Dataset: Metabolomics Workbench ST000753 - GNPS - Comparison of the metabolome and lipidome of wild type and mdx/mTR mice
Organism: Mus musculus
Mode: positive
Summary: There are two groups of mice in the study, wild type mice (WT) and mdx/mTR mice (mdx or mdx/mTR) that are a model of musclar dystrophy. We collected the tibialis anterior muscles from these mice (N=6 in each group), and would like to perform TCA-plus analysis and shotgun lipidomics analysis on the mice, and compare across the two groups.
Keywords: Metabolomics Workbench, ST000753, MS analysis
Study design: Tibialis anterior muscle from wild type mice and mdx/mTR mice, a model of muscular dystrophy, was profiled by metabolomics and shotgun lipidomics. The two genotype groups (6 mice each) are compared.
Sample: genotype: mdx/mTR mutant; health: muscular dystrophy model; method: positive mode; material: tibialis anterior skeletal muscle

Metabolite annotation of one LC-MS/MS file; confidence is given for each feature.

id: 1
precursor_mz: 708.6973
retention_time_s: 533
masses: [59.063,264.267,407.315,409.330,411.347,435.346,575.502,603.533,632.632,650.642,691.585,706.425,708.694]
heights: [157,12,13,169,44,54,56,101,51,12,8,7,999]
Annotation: No annotation.

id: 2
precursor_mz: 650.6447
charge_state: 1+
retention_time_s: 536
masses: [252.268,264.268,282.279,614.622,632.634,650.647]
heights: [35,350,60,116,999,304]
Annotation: Fragments are those of a ceramide. Mass fits Cer 18:1;O2/24:0, C42H83NO3, as [M+H]+.
Peak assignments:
264.268 C18H34N+
282.279 C18H36NO+
614.622 C42H80NO+ (2 H2O lost)
632.634 C42H82NO2+ (H2O lost)
650.647 C42H84NO3+ (precursor)

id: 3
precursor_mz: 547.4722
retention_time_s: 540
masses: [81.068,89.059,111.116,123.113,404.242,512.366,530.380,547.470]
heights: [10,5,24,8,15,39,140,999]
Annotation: No annotation.

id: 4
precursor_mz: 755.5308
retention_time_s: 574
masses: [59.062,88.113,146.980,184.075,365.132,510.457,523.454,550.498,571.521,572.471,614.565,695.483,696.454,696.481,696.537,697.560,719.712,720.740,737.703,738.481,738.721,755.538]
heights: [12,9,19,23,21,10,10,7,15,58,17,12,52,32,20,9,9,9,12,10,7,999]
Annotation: Unassigned.

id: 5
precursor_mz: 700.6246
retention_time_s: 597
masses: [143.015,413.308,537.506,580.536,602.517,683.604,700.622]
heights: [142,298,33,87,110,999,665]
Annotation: Not annotated.
